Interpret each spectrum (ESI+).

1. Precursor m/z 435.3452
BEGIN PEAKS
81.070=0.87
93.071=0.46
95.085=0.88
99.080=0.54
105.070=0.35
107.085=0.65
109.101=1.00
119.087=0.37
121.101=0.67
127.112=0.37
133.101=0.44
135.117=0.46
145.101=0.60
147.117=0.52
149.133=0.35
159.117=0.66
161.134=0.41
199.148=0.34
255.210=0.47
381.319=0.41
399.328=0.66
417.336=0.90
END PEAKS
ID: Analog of Panaxatriol (CC1(C)CCCC(C)(C2CCC3(C)C2C(O)CC2C4(C)CCC(O)C(C)(C)C4C(O)CC23C)O1); mass difference -42.0470, -C3H6. Formula C27H46O4, [M+H]+. The link is tentative. tR 240 s.
Annotated peaks: m/z 81.070 C6H9+; m/z 93.071 C7H9+; m/z 95.085 C7H11+; m/z 99.080 C6H11O+; m/z 105.070 C8H9+; m/z 107.085 C8H11+; m/z 109.101 C8H13+; m/z 121.101 C9H13+; m/z 127.112 C8H15O+; m/z 133.101 C10H13+; m/z 135.117 C10H15+; m/z 145.101 C11H13+; m/z 147.117 C11H15+; m/z 149.133 C11H17+; m/z 159.117 C12H15+; m/z 199.148 C15H19+; m/z 399.328 C27H43O2+; m/z 417.336 C27H45O3+

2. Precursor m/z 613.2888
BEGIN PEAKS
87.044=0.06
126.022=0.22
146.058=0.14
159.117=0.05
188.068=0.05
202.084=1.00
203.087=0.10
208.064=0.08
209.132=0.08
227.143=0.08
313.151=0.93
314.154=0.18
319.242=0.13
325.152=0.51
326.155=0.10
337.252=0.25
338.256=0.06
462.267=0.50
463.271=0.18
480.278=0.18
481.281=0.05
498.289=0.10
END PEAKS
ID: Unassigned. tR 327 s.

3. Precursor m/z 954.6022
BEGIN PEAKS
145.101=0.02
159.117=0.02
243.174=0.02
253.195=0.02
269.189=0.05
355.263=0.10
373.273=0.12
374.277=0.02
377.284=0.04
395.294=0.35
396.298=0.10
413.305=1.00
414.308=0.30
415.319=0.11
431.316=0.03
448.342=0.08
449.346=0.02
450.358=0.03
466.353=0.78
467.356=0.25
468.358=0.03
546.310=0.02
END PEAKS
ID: Unknown. tR 263 s.

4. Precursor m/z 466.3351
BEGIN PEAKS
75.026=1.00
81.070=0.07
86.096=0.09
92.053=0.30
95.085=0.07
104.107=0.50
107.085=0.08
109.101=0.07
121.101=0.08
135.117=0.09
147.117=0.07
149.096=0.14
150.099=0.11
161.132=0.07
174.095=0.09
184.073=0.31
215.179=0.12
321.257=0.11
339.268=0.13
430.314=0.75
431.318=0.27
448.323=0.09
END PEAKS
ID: Formula only (level 4): C27H47NO3S, [M+H]+. tR 306 s.
Annotated peaks: m/z 75.026 C3H7S+; m/z 81.070 C6H9+; m/z 86.096 C5H12N+; m/z 92.053 C3H10NS+; m/z 95.085 C7H11+; m/z 104.107 C5H14NO+; m/z 107.085 C8H11+; m/z 109.101 C8H13+; m/z 121.101 C9H13+; m/z 135.117 C10H15+; m/z 147.117 C11H15+; m/z 149.096 C10H13O+; m/z 161.132 C12H17+; m/z 174.095 C8H16NOS+; m/z 215.179 C16H23+; m/z 321.257 C24H33+; m/z 339.268 C24H35O+; m/z 430.314 C27H44NOS+; m/z 448.323 C27H46NO2S+

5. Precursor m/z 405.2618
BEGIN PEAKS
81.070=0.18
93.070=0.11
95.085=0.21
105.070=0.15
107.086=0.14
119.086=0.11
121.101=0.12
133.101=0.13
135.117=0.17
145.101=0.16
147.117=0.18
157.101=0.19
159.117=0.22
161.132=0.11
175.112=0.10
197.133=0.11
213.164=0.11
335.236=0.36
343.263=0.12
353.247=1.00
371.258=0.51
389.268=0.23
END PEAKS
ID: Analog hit: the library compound | CC(CCC(=O)O)C1CCC2C3C(=O)C(O)C4CC(O)CCC4(C)C3CCC12C | [M+H]+ | delta -2.0157 | -H2. That gives C24H36O5 ([M+H]+). Likely change: two fewer hydrogens (one more ring or double bond). Treat the relationship as a lead only. tR 252 s.
Annotated peaks: m/z 81.070 C6H9+; m/z 93.070 C7H9+; m/z 95.085 C7H11+; m/z 105.070 C8H9+; m/z 107.086 C8H11+; m/z 119.086 C9H11+; m/z 121.101 C9H13+; m/z 133.101 C10H13+; m/z 135.117 C10H15+; m/z 145.101 C11H13+; m/z 147.117 C11H15+; m/z 157.101 C12H13+; m/z 159.117 C12H15+; m/z 161.132 C12H17+; m/z 175.112 C12H15O+; m/z 197.133 C15H17+; m/z 343.263 C23H35O2+

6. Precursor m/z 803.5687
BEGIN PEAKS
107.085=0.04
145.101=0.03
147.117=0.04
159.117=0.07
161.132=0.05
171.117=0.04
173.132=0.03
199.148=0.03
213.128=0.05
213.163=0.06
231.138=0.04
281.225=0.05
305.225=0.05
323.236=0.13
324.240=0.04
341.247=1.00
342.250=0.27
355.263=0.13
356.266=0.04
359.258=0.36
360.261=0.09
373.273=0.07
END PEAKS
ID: No confident match or formula. tR 241 s.

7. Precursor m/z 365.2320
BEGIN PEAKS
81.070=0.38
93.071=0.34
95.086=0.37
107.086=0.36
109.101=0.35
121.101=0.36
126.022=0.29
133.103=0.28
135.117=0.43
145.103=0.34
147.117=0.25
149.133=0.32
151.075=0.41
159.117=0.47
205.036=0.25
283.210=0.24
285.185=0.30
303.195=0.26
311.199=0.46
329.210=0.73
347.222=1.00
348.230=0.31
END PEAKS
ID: The ion is C21H33O5+. tR 229 s.
Annotated peaks: m/z 81.070 C6H9+; m/z 93.071 C7H9+; m/z 95.086 C7H11+; m/z 107.086 C8H11+; m/z 109.101 C8H13+; m/z 121.101 C9H13+; m/z 135.117 C10H15+; m/z 147.117 C11H15+; m/z 149.133 C11H17+; m/z 151.075 C9H11O2+; m/z 159.117 C12H15+; m/z 285.185 C19H25O2+; m/z 303.195 C19H27O3+; m/z 311.199 C21H27O2+; m/z 329.210 C21H29O3+; m/z 347.222 C21H31O4+

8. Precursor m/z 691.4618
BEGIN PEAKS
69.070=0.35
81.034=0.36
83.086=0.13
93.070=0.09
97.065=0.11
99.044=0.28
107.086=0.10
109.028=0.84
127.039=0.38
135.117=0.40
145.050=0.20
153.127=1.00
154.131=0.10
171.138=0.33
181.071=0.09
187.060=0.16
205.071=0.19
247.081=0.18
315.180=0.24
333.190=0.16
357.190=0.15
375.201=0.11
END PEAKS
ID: C36H67O12+; most likely C36H66O12 as [M+H]+. No structure assigned. tR 336 s.
Annotated peaks: m/z 69.070 C5H9+; m/z 81.034 C5H5O+; m/z 83.086 C6H11+; m/z 93.070 C7H9+; m/z 97.065 C6H9O+; m/z 99.044 C5H7O2+; m/z 107.086 C8H11+; m/z 109.028 C6H5O2+; m/z 127.039 C6H7O3+; m/z 135.117 C10H15+; m/z 145.050 C6H9O4+; m/z 153.127 C10H17O+; m/z 171.138 C10H19O2+; m/z 181.071 C6H13O6+; m/z 187.060 C8H11O5+; m/z 205.071 C8H13O6+; m/z 247.081 C10H15O7+; m/z 315.180 C16H27O6+; m/z 333.190 C16H29O7+; m/z 357.190 C18H29O7+; m/z 375.201 C18H31O8+

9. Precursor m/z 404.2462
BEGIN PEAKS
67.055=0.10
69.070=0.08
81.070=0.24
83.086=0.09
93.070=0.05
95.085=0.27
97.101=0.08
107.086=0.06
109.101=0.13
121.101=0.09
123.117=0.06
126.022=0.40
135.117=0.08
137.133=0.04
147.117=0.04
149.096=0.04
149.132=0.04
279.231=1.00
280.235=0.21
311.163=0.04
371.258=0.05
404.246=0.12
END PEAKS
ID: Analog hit: FA 18:3 amide of taurine | [M+H]+ | delta +18.0106 | +H2O. Ion formula C20H38NO5S+. Treat the relationship as a lead only. tR 297 s.
Annotated peaks: m/z 67.055 C5H7+; m/z 81.070 C6H9+; m/z 93.070 C7H9+; m/z 95.085 C7H11+; m/z 107.086 C8H11+; m/z 109.101 C8H13+; m/z 121.101 C9H13+; m/z 123.117 C9H15+; m/z 126.022 C2H8NO3S+; m/z 135.117 C10H15+; m/z 137.133 C10H17+; m/z 147.117 C11H15+; m/z 149.096 C10H13O+; m/z 149.132 C11H17+; m/z 279.231 C18H31O2+; m/z 404.246 precursor

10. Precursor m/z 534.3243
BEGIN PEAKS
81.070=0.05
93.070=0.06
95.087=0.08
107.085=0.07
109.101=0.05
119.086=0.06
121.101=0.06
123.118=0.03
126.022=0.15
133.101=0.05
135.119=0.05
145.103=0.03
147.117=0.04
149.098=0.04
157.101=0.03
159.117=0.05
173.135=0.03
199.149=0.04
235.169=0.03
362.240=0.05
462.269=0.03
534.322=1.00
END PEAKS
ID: The ion is best explained as C30H48NO5S+. tR 237 s.
Annotated peaks: m/z 81.070 C6H9+; m/z 93.070 C7H9+; m/z 95.087 C7H11+; m/z 107.085 C8H11+; m/z 109.101 C8H13+; m/z 119.086 C9H11+; m/z 121.101 C9H13+; m/z 126.022 C2H8NO3S+; m/z 133.101 C10H13+; m/z 147.117 C11H15+; m/z 157.101 C12H13+; m/z 159.117 C12H15+; m/z 173.135 C10H21S+; m/z 199.149 C15H19+; m/z 235.169 C15H23O2+; m/z 462.269 C26H40NO4S+; m/z 534.322 precursor

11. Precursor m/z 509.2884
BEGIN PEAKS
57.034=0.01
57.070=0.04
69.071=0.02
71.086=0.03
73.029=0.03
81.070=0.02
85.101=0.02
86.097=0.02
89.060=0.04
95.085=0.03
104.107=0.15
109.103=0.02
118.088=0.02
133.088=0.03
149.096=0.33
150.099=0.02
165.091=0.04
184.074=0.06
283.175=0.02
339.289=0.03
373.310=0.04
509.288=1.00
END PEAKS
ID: The ion is C29H42NaO6+. Another ion of the same compound would help confirm this. tR 339 s.
Annotated peaks: m/z 57.034 C3H5O+; m/z 57.070 C4H9+; m/z 69.071 C5H9+; m/z 71.086 C5H11+; m/z 73.029 C3H5O2+; m/z 81.070 C6H9+; m/z 85.101 C6H13+; m/z 95.085 C7H11+; m/z 149.096 C10H13O+; m/z 165.091 C10H13O2+; m/z 509.288 precursor

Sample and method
Organism or sample type: Mus musculus
Mass spectrometer: Q-Exactive
Preparation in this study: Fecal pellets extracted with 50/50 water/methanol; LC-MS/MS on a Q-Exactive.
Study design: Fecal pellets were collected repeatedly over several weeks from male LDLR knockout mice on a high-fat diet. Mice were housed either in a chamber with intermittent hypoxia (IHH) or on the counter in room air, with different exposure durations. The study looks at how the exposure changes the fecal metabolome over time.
This injection: extract: 50/50 water/methanol; genotype: LDLR knockout; medium: high-fat diet; latitude and longitude as deposited: 32.84 N, 117.26 W; dose: 4 weeks; material: feces; treatment: intermittent hypoxia (IHH); time: collection 7; cage: 9; setting: In chamber
Study: Mouse Fecal Metabolites
Keywords: Mouse, Fecal, Feces
